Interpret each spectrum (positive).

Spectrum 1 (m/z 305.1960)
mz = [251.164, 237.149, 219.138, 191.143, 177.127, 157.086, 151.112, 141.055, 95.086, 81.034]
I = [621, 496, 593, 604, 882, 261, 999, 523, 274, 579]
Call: Assigned ions: 177.127 C12H17O+, 151.112 C10H15O+. Ion C15H29O6+, likely [M+H]+ of C15H28O6; structure open. (p = 0.92). RT 6.6 min.

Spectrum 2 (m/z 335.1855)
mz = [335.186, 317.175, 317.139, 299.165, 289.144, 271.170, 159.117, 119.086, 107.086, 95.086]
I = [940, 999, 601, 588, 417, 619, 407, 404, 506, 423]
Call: Composition C19H27O5+; not identified further. (p = 1.00). RT 6.9 min.

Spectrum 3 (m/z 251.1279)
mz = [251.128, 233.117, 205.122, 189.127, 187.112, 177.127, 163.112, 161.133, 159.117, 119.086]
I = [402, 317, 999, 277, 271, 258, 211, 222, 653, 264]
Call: Fragments: 205.122 C13H17O2+, 159.117 C12H15+. Composition C14H19O4+; not identified further. (p = 1.00). RT 6.6 min.

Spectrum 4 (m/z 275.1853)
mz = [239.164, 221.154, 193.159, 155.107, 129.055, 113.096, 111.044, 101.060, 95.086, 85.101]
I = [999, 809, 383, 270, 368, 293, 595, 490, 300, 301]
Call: Ion C14H27O5+, likely [M+H]+ of C14H26O5; structure open. (p = 0.99). RT 6.6 min.

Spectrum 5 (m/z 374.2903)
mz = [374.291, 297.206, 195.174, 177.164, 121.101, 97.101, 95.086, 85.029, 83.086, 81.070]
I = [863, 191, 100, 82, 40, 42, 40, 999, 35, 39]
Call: Main product ions: 297.206 C17H29O4+, 85.029 C4H5O2+. [M+H]+ of CAR 13:0;O, C20H39NO5 (rule-based lipid annotation). RT 6.7 min.

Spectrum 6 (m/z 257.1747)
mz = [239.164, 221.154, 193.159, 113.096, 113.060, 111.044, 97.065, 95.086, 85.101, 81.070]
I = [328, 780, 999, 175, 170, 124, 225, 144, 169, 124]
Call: Composition C14H25O4+; not identified further. (p = 1.00). RT 6.7 min.

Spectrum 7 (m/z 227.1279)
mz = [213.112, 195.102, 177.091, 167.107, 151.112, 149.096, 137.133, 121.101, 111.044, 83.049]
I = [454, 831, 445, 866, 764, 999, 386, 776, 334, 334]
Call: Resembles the [M+H]+ spectrum of Methyl jasmonate (CCC=CCC1C(=O)CCC1CC(=O)OC, m/z 225.1485); the precursor differs by +O -CH2. (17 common, 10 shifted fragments) Ion C12H19O4+, neutral C12H18O4. The scaffold is a hypothesis. RT 6.5 min.

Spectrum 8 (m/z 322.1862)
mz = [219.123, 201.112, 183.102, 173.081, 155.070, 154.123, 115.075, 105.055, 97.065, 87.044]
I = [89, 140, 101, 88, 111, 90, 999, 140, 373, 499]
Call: Ion C14H28NO7+, likely [M+NH4]+ of C14H24O7; structure open. (p = 0.99). RT 6.8 min.

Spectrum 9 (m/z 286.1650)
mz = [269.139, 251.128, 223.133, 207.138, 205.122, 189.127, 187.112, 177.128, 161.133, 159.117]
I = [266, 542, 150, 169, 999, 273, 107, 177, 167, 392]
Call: Composition C14H24NO5+; not identified further. (p = 1.00). RT 6.6 min.

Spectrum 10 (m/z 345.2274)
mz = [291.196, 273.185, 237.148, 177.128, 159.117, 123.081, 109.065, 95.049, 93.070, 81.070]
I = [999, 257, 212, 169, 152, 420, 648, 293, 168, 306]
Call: Peaks explained: 291.196 C18H27O3+, 123.081 C8H11O+, 109.065 C7H9O+. Ion C18H33O6+, likely [M+H]+ of C18H32O6; structure open. (p = 0.96). RT 6.4 min.
Ranked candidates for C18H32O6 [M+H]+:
- delta14-9-PhytoF, CCC(O)C=CC(O)C1CC(O)C(CCCCCCCC(=O)O)O1: 0.08
- FA 18:2+4O, CCC(O)C1CC(O)C(C=CC(O)CCCCCCCC(=O)O)O1: 0.05
- delta14-10-PhytoF, CCC(O)C=CC1OC(C(O)CCCCCCCC(=O)O)CC1O: 0.04
- none of these: 0.83

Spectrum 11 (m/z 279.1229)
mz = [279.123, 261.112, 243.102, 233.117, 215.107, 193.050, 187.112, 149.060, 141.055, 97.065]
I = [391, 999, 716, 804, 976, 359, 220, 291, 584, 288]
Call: Composition C15H19O5+; not identified further. (p = 1.00). RT 6.5 min.

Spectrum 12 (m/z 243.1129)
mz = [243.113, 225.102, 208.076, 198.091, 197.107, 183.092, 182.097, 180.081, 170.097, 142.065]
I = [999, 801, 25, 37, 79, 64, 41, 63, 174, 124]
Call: Peaks explained: 225.102 C14H13N2O+, 170.097 C12H12N+. Ion C14H15N2O2+, likely [M+H]+ of C14H14N2O2; structure open. (p = 0.84). RT 6.6 min.

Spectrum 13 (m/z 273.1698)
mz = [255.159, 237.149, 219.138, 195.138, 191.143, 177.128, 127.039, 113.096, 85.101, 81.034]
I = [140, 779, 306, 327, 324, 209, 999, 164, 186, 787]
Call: Composition C14H25O5+; not identified further. (p = 1.00). RT 6.5 min.

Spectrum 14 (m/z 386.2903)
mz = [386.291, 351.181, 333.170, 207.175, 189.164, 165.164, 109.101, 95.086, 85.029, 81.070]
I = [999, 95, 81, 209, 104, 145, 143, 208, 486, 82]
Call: [M+H]+ of CAR 14:1;O, C21H39NO5 (rule-based lipid annotation). RT 6.7 min.

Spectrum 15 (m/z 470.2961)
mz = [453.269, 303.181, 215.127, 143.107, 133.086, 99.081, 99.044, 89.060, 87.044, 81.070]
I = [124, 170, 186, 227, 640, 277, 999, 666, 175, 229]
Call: Ion C21H44NO10+, likely [M+NH4]+ of C21H40O10; structure open. (p = 0.91). RT 6.4 min.

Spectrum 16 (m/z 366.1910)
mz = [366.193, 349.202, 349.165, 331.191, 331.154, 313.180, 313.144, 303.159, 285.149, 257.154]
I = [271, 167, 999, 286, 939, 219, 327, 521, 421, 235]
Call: Ion C19H28NO6+, likely [M+NH4]+ of C19H24O6; structure open. (p = 0.97). RT 6.9 min.

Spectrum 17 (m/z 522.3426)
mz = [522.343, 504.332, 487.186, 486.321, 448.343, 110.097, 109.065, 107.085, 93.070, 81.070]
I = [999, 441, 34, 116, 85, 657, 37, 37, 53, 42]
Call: Main product ions: 504.332 C29H46NO6+, 110.097 C7H12N+. Composition C29H48NO7+; not identified further. (p = 1.00). RT 6.6 min.

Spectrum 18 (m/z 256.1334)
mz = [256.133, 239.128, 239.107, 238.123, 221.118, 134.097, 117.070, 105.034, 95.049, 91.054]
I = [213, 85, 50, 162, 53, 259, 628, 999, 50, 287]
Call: Fragments: 239.107 C16H15O2+, 238.123 C16H16NO+, 134.097 C9H12N+, 117.070 C9H9+, 105.034 C7H5O+, 91.054 C7H7+. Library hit: N-Benzoyl-L-phenylalaninol; C16H17NO2; [M+H]+; O=C(NC(CO)Cc1ccccc1)c1ccccc1. (Benzenoids > Benzene and substituted derivatives). RT 6.9 min.

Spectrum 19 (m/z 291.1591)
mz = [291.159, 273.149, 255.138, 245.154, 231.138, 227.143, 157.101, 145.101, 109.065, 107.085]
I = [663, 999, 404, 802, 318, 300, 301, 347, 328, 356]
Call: Composition C17H23O4+; not identified further. May be an in-source fragment. (p = 1.00). RT 6.6 min.

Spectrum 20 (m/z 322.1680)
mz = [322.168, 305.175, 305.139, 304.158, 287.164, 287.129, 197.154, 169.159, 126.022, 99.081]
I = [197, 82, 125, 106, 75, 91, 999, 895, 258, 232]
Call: Fragments: 197.154 C12H21O2+, 169.159 C11H21O+. Ion C14H28NO5S+, likely [M+H]+ of C14H27NO5S; structure open. Likely class: Fatty Acyls. (p = 0.96). RT 6.5 min.
Ranked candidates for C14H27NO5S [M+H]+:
- CCCCCC(=O)CCCCCC(=O)NCCS(=O)(=O)O (in silico): 0.06
- CCCCCCCC(=O)CCCC(=O)NCCS(=O)(=O)O (in silico): 0.06
- CCCCCCCCC(=O)CCC(=O)NCCS(=O)(=O)O (in silico): 0.04
- none of these: 0.84

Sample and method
Source given for the study: environmental samples
Instrument: Q Exactive
Study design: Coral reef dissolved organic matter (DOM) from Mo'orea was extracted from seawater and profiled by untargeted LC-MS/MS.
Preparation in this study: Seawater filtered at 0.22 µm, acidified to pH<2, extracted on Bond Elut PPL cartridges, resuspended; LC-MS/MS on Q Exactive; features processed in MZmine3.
Material: seawater DOM (PPL extract)
Setting: coral reef, Mo'orea
Method: Q Exactive LC-MS/MS, PPL extract
Title: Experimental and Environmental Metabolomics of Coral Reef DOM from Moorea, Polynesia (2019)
